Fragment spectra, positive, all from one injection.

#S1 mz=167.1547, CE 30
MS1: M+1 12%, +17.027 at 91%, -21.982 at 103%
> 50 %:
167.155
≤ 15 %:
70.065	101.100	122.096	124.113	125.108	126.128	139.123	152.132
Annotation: Ion formula C10H19N2+; adduct and structure open. Confidence 1.00. Retention time: 7.7 min.
Peak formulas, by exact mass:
  167.155: C10H19N2+ precursor
  139.123: C8H15N2+ (loss of C2H4)
  126.128: C8H16N+ (loss of C2H3N)
  125.108: C7H13N2+ (loss of C3H6)
  124.113: C8H14N+ (loss of C2H5N)
  122.096: C8H12N+ (loss of C2H7N)
  70.065: C4H8N+ (loss of C6H11N)

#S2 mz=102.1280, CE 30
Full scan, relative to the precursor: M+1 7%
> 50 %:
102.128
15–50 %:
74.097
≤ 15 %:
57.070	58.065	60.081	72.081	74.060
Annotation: Ion formula C6H16N+; adduct and structure open. Confidence 1.00. Retention time: 7.7 min.
Peak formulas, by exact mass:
  102.128: C6H16N+ precursor
  74.097: C4H12N+ (loss of C2H4)
  72.081: C4H10N+ (loss of C2H6)
  60.081: C3H10N+ (loss of C3H6)
  58.065: C3H8N+ (loss of C3H8)
  57.070: C4H9+ (loss of C2H7N)

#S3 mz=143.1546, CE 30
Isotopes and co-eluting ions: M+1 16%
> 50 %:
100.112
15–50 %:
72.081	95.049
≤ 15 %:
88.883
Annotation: Ion formula C8H19N2+; adduct and structure open. Confidence 0.99. Retention time: 7.7 min.
Peak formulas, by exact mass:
  100.112: C6H14N+ (loss of C2H5N)
  72.081: C4H10N+ (loss of C4H9N)

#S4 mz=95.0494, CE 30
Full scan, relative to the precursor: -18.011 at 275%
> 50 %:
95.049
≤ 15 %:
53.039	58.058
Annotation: Ion formula C6H7O+; adduct and structure open. Confidence 0.95. Retention time: 7.7 min.
Peak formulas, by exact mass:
  95.049: C6H7O+ precursor
  53.039: C4H5+ (loss of C2H2O)

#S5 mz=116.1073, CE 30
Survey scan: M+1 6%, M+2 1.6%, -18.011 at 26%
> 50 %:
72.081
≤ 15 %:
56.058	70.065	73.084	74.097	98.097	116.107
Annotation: Ion formula C6H14NO+; adduct and structure open. Confidence 1.00. Retention time: 7.7 min.
Peak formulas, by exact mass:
  116.107: C6H14NO+ precursor
  74.097: C4H12N+ (loss of C2H2O)
  72.081: C4H10N+ (loss of C2H4O)
  70.065: C4H8N+ (loss of C2H6O)

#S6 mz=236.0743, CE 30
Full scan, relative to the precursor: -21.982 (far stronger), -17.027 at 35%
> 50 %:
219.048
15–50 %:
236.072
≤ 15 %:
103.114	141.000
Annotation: Ion formula C12H14NO2S+; adduct and structure open. Confidence 1.00. Retention time: 7.8 min.
Peak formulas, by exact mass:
  236.072: C12H14NO2S+ precursor
  219.048: C12H11O2S+ (loss of NH3)
  141.000: C6H5O2S+ (loss of C6H9N)

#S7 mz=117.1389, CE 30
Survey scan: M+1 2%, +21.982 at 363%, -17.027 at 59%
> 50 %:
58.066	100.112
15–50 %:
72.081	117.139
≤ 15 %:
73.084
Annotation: Likely formula C6H16N2 ([M+H]+, ion C6H17N2+). Confidence 0.98. Retention time: 7.8 min.
Peak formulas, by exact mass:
  117.139: C6H17N2+ precursor
  100.112: C6H14N+ (loss of NH3)
  72.081: C4H10N+ (loss of C2H7N)
  58.066: C3H8N+ (loss of C3H9N)

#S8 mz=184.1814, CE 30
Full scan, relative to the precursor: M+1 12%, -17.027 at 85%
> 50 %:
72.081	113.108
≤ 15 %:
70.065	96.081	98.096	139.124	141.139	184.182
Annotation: Ion formula C10H22N3+; adduct and structure open. Confidence 1.00. Retention time: 7.8 min.
Peak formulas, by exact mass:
  184.182: C10H22N3+ precursor
  141.139: C8H17N2+ (loss of C2H5N)
  139.124: C8H15N2+ (loss of C2H7N)
  113.108: C6H13N2+ (loss of C4H9N)
  98.096: C6H12N+ (loss of C4H10N2)
  96.081: C6H10N+ (loss of C4H12N2)
  72.081: C4H10N+

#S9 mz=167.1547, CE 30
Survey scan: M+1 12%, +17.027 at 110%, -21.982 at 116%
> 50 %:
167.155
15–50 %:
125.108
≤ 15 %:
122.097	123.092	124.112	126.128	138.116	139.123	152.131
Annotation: Ion formula C10H19N2+; adduct and structure open. Confidence 1.00. Retention time: 7.8 min.
Peak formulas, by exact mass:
  167.155: C10H19N2+ precursor
  139.123: C8H15N2+ (loss of C2H4)
  126.128: C8H16N+ (loss of C2H3N)
  125.108: C7H13N2+ (loss of C3H6)
  124.112: C8H14N+ (loss of C2H5N)
  123.092: C7H11N2+ (loss of C3H8)
  122.097: C8H12N+ (loss of C2H7N)

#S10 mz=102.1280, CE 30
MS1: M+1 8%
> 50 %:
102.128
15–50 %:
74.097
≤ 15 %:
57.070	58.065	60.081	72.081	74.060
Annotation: Ion formula C6H16N+; adduct and structure open. Confidence 1.00. Retention time: 7.8 min.
Peak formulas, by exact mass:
  102.128: C6H16N+ precursor
  74.097: C4H12N+ (loss of C2H4)
  72.081: C4H10N+ (loss of C2H6)
  60.081: C3H10N+ (loss of C3H6)
  58.065: C3H8N+ (loss of C3H8)
  57.070: C4H9+ (loss of C2H7N)

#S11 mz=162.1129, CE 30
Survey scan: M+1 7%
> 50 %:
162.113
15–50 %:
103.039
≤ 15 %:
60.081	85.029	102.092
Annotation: Ion formula C7H16NO3+; adduct and structure open. Confidence 1.00. Retention time: 7.8 min.
Peak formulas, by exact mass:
  162.113: C7H16NO3+ precursor
  103.039: C4H7O3+ (loss of C3H9N)
  102.092: C5H12NO+ (loss of C2H4O2)
  85.029: C4H5O2+ (loss of C3H11NO)
  60.081: C3H10N+

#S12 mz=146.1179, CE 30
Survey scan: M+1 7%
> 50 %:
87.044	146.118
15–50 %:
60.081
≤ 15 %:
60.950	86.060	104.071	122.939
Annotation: Ion formula C7H16NO2+; adduct and structure open. Confidence 1.00. Retention time: 7.8 min.
Peak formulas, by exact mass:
  146.118: C7H16NO2+ precursor
  87.044: C4H7O2+ (loss of C3H9N)
  60.081: C3H10N+ (loss of C4H6O2)

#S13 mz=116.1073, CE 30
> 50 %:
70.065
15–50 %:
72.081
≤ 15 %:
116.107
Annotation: Ion formula C6H14NO+; adduct and structure open. Confidence 1.00. Retention time: 7.8 min.
Peak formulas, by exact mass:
  116.107: C6H14NO+ precursor
  72.081: C4H10N+ (loss of C2H4O)
  70.065: C4H8N+ (loss of C2H6O)

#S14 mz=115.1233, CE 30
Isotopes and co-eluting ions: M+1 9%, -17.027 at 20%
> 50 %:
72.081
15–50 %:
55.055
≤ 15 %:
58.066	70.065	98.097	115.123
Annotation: Likely formula C6H14N2 ([M+H]+, ion C6H15N2+). Confidence 0.74. Retention time: 7.8 min.
Chance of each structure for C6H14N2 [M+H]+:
  2,4,5-trimethylimidazolidine, CC1NC(C)C(C)N1, p=0.04
  2-methyl-1,3-diazepane, CC1NCCCCN1, p=0.04
  N'-ethenylbutane-1,4-diamine, C=CNCCCCN, p=0.04
  2-(aziridin-1-yl)-2-methylpropan-1-amine, CC(C)(CN)N1CC1, p=0.03
  none of these, p=0.85
Peak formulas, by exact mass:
  115.123: C6H15N2+ precursor
  98.097: C6H12N+ (loss of NH3)
  72.081: C4H10N+ (loss of C2H5N)
  55.055: C4H7+ (loss of C2H8N2)

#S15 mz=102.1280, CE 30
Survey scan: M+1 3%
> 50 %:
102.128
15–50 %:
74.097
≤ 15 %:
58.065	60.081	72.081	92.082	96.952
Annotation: Ion formula C6H16N+; adduct and structure open. Confidence 1.00. Retention time: 7.8 min.
Peak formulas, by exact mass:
  102.128: C6H16N+ precursor
  74.097: C4H12N+ (loss of C2H4)
  72.081: C4H10N+ (loss of C2H6)
  60.081: C3H10N+ (loss of C3H6)
  58.065: C3H8N+ (loss of C3H8)

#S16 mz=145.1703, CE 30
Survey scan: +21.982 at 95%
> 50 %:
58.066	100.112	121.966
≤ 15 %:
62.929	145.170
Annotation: Likely formula C8H20N2 ([M+H]+, ion C8H21N2+). Confidence 0.99. Retention time: 7.8 min.
Chance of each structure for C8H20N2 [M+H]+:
  1-N,1-N,3-N,3-N-tetramethylbutane-1,3-diamine, CC(CCN(C)C)N(C)C, p=0.12
  1-N,3-N-diethylbutane-1,3-diamine, CCNCCC(C)NCC, p=0.03
  none of these, p=0.85
Peak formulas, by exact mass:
  145.170: C8H21N2+ precursor
  100.112: C6H14N+ (loss of C2H7N)
  58.066: C3H8N+ (loss of C5H13N)

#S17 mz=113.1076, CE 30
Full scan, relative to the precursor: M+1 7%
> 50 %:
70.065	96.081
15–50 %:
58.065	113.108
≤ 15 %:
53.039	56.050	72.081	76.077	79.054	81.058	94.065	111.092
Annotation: Ion formula C6H13N2+; adduct and structure open. Confidence 1.00. Retention time: 7.9 min.
Peak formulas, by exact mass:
  113.108: C6H13N2+ precursor
  96.081: C6H10N+ (loss of NH3)
  72.081: C4H10N+ (loss of C2H3N)
  70.065: C4H8N+ (loss of C2H5N)
  58.065: C3H8N+ (loss of C3H5N)
  56.050: C3H6N+ (loss of C3H7N)

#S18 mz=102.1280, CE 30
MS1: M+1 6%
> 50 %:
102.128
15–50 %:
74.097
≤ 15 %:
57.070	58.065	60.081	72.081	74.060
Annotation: Likely formula C6H15N ([M+H]+, ion C6H16N+). Confidence 0.97. Retention time: 7.9 min.
Chance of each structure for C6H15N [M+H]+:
  Dipropylamine, CCCNCCC, p=0.39
  Triethylamine, CCN(CC)CC, p=0.07
  none of these, p=0.54
Peak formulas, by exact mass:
  102.128: C6H16N+ precursor
  74.097: C4H12N+ (loss of C2H4)
  72.081: C4H10N+ (loss of C2H6)
  60.081: C3H10N+ (loss of C3H6)
  58.065: C3H8N+ (loss of C3H8)
  57.070: C4H9+ (loss of C2H7N)

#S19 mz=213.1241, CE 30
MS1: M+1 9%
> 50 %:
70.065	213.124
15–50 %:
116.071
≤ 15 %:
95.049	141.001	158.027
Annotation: Likely formula C10H16N2O3 ([M+H]+, ion C10H17N2O3+). Confidence 1.00. Retention time: 7.9 min.
Chance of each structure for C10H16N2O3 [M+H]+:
  Pro-Pro, O=C(O)C1CCCN1C(=O)C1CCCN1, p=0.48
  none of these, p=0.52
Peak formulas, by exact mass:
  213.124: C10H17N2O3+ precursor
  116.071: C5H10NO2+ (loss of C5H7NO)
  70.065: C4H8N+

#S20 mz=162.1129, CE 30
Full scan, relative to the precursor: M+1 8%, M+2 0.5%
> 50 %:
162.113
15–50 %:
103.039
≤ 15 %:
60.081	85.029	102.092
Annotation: Ion formula C7H16NO3+; adduct and structure open. Confidence 1.00. Retention time: 7.9 min.
Peak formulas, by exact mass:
  162.113: C7H16NO3+ precursor
  103.039: C4H7O3+ (loss of C3H9N)
  102.092: C5H12NO+ (loss of C2H4O2)
  85.029: C4H5O2+ (loss of C3H11NO)
  60.081: C3H10N+

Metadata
Organism or sample type: Homo sapiens
Mass spectrometer: Thermo Q Exactive Plus Orbitrap
Time: time point 17
Material: jejunum lumen supernatant
Method: HILIC, positive mode
Sample: factor: Time point 17
Study: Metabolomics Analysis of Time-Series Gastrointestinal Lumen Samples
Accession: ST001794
